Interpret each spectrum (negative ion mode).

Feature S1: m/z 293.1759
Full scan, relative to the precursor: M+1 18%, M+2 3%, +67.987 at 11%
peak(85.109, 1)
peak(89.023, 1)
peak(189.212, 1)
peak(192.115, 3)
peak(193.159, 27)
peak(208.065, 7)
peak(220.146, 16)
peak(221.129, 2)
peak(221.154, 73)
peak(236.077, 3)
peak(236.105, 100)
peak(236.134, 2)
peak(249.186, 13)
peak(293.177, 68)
Precursor ion composition C17H25O4-; no structure assigned. RT = 16.8 min Energy setting: 25.
Fragment ions: 193.159 = C13H21O- | 220.146 = C14H20O2-• | 221.154 = C14H21O2- (loss of C3H4O2) | 236.105 = C13H16O4-• | 249.186 = C16H25O2- (loss of CO2) | 293.177 = C17H25O4- precursor

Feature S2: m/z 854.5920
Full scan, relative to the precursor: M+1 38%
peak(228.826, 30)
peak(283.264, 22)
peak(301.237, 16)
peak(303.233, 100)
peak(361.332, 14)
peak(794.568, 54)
Lipid: PC 18:0_20:4 (C46H84NO8P, [M+HCOO]-). RT = 17.1 min Energy setting: 25.
Fragment ions: 283.264 = C18H35O2- | 303.233 = C20H31O2- | 361.332 = C21H45O4- | 794.568 = C45H81NO8P- (loss of C2H4O2)

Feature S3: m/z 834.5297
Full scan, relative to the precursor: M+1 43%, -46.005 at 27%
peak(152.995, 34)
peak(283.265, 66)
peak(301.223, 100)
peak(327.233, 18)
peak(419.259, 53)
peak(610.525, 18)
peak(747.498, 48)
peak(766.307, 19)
[M-H]- of PS 18:0_22:6, C46H78NO10P (rule-based lipid annotation). RT = 16.7 min Energy setting: 25.
Fragment ions: 152.995 = C3H6O5P- | 283.265 = C18H35O2- | 327.233 = C22H31O2- | 419.259 = C28H35O3- | 747.498 = C43H72O8P- (loss of C3H5NO2)

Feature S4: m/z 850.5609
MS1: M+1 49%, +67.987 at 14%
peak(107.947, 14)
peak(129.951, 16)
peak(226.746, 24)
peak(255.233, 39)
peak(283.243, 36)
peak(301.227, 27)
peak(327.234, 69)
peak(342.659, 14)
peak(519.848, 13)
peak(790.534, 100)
Fragments are those of a phosphatidylcholine. Mass fits PC 16:0_22:6, C46H80NO8P, as [M+HCOO]-. Double-bond positions are not determined. RT = 17.3 min Energy setting: 25.
Fragment ions: 255.233 = C16H31O2- | 283.243 = C21H31-

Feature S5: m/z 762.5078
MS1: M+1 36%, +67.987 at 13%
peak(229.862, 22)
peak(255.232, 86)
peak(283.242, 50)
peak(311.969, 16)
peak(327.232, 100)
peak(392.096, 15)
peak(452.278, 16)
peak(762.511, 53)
C43H73NO8P-; most likely C43H74NO8P as [M-H]-. No structure assigned. Likely class: Glycerophospholipids. Confidence 0.98. RT = 17.3 min Energy setting: 25.
Fragment ions: 255.232 = C16H31O2- | 327.232 = C22H31O2- | 452.278 = C21H43NO7P- | 762.511 = C43H73NO8P- precursor

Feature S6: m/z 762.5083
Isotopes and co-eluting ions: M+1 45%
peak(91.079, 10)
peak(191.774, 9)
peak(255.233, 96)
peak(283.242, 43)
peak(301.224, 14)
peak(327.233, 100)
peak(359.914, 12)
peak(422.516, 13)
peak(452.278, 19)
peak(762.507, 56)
C43H73NO8P-; most likely C43H74NO8P as [M-H]-. No structure assigned. Likely class: Glycerophospholipids. Confidence 0.98. RT = 16.9 min Energy setting: 25.
Fragment ions: 255.233 = C16H31O2- | 327.233 = C22H31O2- | 452.278 = C21H43NO7P- | 762.507 = C43H73NO8P- precursor

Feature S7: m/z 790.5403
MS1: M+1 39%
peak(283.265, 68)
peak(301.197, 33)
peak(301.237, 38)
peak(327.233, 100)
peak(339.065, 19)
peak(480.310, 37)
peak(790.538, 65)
C45H77NO8P-; most likely C45H78NO8P as [M-H]-. No structure assigned. Likely class: Glycerophospholipids. Confidence 0.99. RT = 16.9 min Energy setting: 25.
Fragment ions: 283.265 = C18H35O2- | 301.197 = C23H25- | 301.237 = C17H33O4- | 327.233 = C22H31O2- | 480.310 = C23H47NO7P- | 790.538 = C45H77NO8P- precursor

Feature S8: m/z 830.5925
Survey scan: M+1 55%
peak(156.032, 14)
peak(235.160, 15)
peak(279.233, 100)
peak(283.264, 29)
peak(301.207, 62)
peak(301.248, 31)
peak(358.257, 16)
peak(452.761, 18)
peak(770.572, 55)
PC 18:0_18:2, C44H84NO8P, [M+HCOO]-; phosphatidylcholine by its class-specific fragments. RT = 16.6 min Energy setting: 25.
Fragment ions: 279.233 = C18H31O2- | 283.264 = C18H35O2- | 770.572 = C43H81NO8P- (loss of C2H4O2)

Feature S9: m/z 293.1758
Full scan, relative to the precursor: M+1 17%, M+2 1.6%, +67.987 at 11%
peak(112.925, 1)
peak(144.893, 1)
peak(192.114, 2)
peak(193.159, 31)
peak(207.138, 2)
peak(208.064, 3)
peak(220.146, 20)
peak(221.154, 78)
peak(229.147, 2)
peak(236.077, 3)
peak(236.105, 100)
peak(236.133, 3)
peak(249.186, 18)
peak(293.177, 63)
Formula only (level 4): ion C17H25O4-; adduct uncertain. RT = 16.6 min Energy setting: 25.
Fragment ions: 193.159 = C13H21O- | 220.146 = C14H20O2-• | 221.154 = C14H21O2- (loss of C3H4O2) | 236.105 = C13H16O4-• | 249.186 = C16H25O2- (loss of CO2) | 293.177 = C17H25O4- precursor

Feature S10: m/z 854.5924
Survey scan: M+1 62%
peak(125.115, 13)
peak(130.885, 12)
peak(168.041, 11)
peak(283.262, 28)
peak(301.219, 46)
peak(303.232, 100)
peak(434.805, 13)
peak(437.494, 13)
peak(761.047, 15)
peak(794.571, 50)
Head-group and chain ions give phosphatidylcholine: PC 18:0_20:4, C46H84NO8P, [M+HCOO]-. RT = 16.9 min Energy setting: 25.
Fragment ions: 303.232 = C20H31O2- | 794.571 = C45H81NO8P- (loss of C2H4O2)

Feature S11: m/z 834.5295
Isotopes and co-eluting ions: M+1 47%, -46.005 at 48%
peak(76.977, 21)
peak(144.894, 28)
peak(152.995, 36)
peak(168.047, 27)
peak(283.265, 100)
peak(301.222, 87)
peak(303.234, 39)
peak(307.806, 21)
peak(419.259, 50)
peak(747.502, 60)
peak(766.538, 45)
The ion is C46H77NO10P-. Likely class: Glycerophospholipids. Confidence 1.00. RT = 17.2 min Energy setting: 25.
Fragment ions: 152.995 = C3H6O5P- | 283.265 = C18H35O2- | 419.259 = C28H35O3-

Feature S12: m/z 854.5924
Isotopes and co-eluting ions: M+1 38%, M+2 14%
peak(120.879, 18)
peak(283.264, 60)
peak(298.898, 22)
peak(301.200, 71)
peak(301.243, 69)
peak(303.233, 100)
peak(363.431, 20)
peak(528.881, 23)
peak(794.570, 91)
Fragments are those of a phosphatidylcholine. Mass fits PC 18:0_20:4, C46H84NO8P, as [M+HCOO]-. RT = 16.8 min Energy setting: 25.
Fragment ions: 283.264 = C18H35O2- | 303.233 = C20H31O2- | 794.570 = C45H81NO8P- (loss of C2H4O2)

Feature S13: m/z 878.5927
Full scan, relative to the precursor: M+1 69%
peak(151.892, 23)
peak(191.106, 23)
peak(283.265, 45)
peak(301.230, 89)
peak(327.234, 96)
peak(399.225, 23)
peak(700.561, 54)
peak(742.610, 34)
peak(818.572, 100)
Fragments are those of a phosphatidylcholine. Mass fits PC 18:0_22:6, C48H84NO8P, as [M+HCOO]-. Chain lengths come from the fragments; sn-positions and double-bond positions are open. RT = 16.8 min Energy setting: 25.
Fragment ions: 818.572 = C47H81NO8P- (loss of C2H4O2)

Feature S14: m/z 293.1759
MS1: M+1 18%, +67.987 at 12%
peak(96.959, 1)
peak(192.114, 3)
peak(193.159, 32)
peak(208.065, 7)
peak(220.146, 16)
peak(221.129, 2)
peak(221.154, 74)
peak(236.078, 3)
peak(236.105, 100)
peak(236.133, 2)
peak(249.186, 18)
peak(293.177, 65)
Level 4: C17H25O4-. RT = 17.1 min Energy setting: 25.
Fragment ions: 193.159 = C13H21O- | 220.146 = C14H20O2-• | 221.154 = C14H21O2- (loss of C3H4O2) | 236.105 = C13H16O4-• | 249.186 = C16H25O2- (loss of CO2) | 293.177 = C17H25O4- precursor

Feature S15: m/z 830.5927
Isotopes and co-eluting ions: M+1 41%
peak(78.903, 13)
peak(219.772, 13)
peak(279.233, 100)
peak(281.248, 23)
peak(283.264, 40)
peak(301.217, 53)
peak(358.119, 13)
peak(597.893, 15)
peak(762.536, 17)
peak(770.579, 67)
C45H85NO10P-; most likely C44H84NO8P as [M+HCOO]-. No structure assigned. Likely class: Glycerophospholipids. Confidence 0.94. RT = 16.7 min Energy setting: 25.
Fragment ions: 279.233 = C18H31O2- | 281.248 = C18H33O2- | 283.264 = C18H35O2- | 301.217 = C20H29O2- | 358.119 = C16H23O7P-•

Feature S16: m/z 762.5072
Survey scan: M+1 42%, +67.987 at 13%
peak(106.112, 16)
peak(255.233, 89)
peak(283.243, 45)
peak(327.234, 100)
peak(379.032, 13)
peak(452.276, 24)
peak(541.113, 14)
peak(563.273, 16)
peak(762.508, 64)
C43H73NO8P-; most likely C43H74NO8P as [M-H]-. No structure assigned. Likely class: Glycerophospholipids. Confidence 0.98. RT = 16.7 min Energy setting: 25.
Fragment ions: 255.233 = C16H31O2- | 283.243 = C21H31- | 452.276 = C21H43NO7P- | 762.508 = C43H73NO8P- precursor

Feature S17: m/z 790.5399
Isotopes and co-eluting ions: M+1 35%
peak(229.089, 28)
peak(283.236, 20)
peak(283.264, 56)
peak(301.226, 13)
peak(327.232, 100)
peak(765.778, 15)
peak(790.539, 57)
C45H77NO8P-; most likely C45H78NO8P as [M-H]-. No structure assigned. Likely class: Glycerophospholipids. Confidence 0.94. RT = 17.1 min Energy setting: 25.
Fragment ions: 229.089 = C17H11N-• | 283.264 = C18H35O2- | 327.232 = C22H31O2- | 790.539 = C45H77NO8P- precursor

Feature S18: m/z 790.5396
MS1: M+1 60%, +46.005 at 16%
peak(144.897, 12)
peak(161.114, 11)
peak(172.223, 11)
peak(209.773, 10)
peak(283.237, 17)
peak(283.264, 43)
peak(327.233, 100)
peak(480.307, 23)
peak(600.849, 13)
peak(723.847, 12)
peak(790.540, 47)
C45H77NO8P-; most likely C45H78NO8P as [M-H]-. No structure assigned. Likely class: Glycerophospholipids. Confidence 0.95. RT = 16.6 min Energy setting: 25.
Fragment ions: 283.264 = C18H35O2- | 327.233 = C22H31O2- | 790.540 = C45H77NO8P- precursor

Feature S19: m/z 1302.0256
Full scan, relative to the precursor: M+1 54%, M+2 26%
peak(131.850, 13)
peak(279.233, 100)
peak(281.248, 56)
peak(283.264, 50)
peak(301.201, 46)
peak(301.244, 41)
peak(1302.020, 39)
No confident match or formula. RT = 17.0 min Energy setting: 25.

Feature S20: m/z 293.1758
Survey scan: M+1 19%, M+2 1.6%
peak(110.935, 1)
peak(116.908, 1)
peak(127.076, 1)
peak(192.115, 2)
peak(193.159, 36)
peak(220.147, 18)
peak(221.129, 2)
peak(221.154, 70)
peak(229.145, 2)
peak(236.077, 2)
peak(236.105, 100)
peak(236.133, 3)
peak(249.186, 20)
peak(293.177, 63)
Formula only (level 4): ion C17H25O4-; adduct uncertain. RT = 16.9 min Energy setting: 25.
Fragment ions: 193.159 = C13H21O- | 220.147 = C14H20O2-• | 221.154 = C14H21O2- (loss of C3H4O2) | 236.105 = C13H16O4-• | 249.186 = C16H25O2- (loss of CO2) | 293.177 = C17H25O4- precursor

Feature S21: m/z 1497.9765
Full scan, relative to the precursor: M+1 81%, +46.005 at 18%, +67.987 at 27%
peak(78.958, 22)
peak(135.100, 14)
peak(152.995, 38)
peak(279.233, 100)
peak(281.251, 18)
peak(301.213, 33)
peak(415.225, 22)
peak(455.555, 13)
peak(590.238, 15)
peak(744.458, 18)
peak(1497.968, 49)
No confident match or formula. RT = 17.0 min Energy setting: 25.

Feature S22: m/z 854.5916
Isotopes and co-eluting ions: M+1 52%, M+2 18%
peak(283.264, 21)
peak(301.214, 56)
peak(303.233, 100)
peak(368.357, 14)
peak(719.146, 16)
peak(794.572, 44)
[M+HCOO]- of PC 18:0_20:4, C46H84NO8P (rule-based lipid annotation). RT = 16.7 min Energy setting: 25.
Fragment ions: 283.264 = C18H35O2- | 303.233 = C20H31O2- | 794.572 = C45H81NO8P- (loss of C2H4O2)

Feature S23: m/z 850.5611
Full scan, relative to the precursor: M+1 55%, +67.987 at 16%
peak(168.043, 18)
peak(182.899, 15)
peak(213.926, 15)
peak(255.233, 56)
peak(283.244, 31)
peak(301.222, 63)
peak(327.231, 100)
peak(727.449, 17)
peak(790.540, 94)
Lipid: PC 16:0_22:6 (C46H80NO8P, [M+HCOO]-). RT = 16.8 min Energy setting: 25.
Fragment ions: 168.043 = C4H11NO4P- | 255.233 = C16H31O2- | 283.244 = C21H31- | 327.231 = C15H36O5P- | 790.540 = C45H77NO8P- (loss of C2H4O2)

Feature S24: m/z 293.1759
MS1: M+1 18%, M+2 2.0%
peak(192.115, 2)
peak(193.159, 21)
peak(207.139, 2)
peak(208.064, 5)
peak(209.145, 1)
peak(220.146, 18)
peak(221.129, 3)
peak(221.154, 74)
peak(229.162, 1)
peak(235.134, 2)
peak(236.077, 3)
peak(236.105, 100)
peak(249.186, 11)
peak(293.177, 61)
C17H25O4-; most likely C17H26O4 as [M-H]-. No structure assigned. Confidence 0.96. RT = 17.0 min Energy setting: 25.
Fragment ions: 193.159 = C13H21O- | 220.146 = C14H20O2-• | 221.154 = C14H21O2- (loss of C3H4O2) | 236.105 = C13H16O4-• | 249.186 = C16H25O2- (loss of CO2) | 293.177 = C17H25O4- precursor
Structure candidates for C17H26O4 [M-H]-, most likely first: CC(C)(C)C1=CC(O)(CCC(=O)O)C=C(C(C)(C)C)C1=O (0.36) | CCOC(=O)C1=CC(O)(C(C)(C)C)C(=O)C(C(C)(C)C)=C1 (0.04) | (3,5-ditert-butyl-4-hydroxyphenyl) 3-hydroxypropanoate, CC(C)(C)c1cc(OC(=O)CCO)cc(C(C)(C)C)c1O (0.04) | something else (0.56)

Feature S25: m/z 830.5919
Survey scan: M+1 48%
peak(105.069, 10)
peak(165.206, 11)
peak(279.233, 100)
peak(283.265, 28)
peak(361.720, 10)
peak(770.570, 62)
phosphatidylcholine; PC 18:0_18:2; C44H84NO8P; [M+HCOO]-. RT = 16.9 min Energy setting: 25.
Fragment ions: 279.233 = C18H31O2- | 283.265 = C18H35O2- | 770.570 = C43H81NO8P- (loss of C2H4O2)

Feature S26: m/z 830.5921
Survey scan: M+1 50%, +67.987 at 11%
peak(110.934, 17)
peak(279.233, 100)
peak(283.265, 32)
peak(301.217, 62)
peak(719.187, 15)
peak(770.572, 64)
Lipid: PC 18:0_18:2 (C44H84NO8P, [M+HCOO]-). RT = 17.1 min Energy setting: 25.
Fragment ions: 279.233 = C18H31O2- | 283.265 = C18H35O2- | 301.217 = C20H29O2- | 770.572 = C43H81NO8P- (loss of C2H4O2)

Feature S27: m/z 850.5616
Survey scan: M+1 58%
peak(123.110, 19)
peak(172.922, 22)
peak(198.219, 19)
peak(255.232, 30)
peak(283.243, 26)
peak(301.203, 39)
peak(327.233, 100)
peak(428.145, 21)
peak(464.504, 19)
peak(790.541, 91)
Fragments are those of a phosphatidylcholine. Mass fits PC 16:0_22:6, C46H80NO8P, as [M+HCOO]-. RT = 16.6 min Energy setting: 25.
Fragment ions: 255.232 = C16H31O2- | 283.243 = C21H31- | 301.203 = C16H29O5- | 327.233 = C22H31O2-

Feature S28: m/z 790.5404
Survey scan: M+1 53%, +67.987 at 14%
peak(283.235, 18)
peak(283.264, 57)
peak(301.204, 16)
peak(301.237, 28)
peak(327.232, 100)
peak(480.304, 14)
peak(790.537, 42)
C45H77NO8P-; most likely C45H78NO8P as [M-H]-. No structure assigned. Likely class: Glycerophospholipids. Confidence 1.00. RT = 17.3 min Energy setting: 25.
Fragment ions: 283.264 = C18H35O2- | 301.204 = C19H27NO2-• | 327.232 = C22H31O2- | 790.537 = C45H77NO8P- precursor

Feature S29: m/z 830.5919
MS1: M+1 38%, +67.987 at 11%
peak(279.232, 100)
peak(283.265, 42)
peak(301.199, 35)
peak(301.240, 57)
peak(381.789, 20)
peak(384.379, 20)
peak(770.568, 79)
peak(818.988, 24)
Fragments are those of a phosphatidylcholine. Mass fits PC 18:0_18:2, C44H84NO8P, as [M+HCOO]-. RT = 17.2 min Energy setting: 25.
Fragment ions: 279.232 = C18H31O2- | 301.240 = C20H31NO-• | 770.568 = C43H81NO8P- (loss of C2H4O2)

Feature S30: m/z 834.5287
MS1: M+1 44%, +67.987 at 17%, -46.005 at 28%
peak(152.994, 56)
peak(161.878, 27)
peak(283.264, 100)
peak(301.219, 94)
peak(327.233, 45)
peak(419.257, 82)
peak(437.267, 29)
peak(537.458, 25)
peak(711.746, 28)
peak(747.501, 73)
The ion is C46H77NO10P-. Likely class: Glycerophospholipids. Confidence 1.00. RT = 17.1 min Energy setting: 25.
Fragment ions: 283.264 = C18H35O2- | 327.233 = C22H31O2- | 419.257 = C21H40O6P- | 437.267 = C21H42O7P-

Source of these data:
Species: Mus musculus
Acquired on: Thermo Q Exactive Plus Orbitrap
Preparation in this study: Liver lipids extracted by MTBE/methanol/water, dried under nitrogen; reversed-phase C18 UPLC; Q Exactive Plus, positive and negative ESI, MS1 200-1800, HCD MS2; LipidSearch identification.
Treatment: 24 h fasting then N-acetylcysteine
Time: 3 h NAC
Method: negative mode, reversed phase C18
Material: liver
Genotype: wild type
Study: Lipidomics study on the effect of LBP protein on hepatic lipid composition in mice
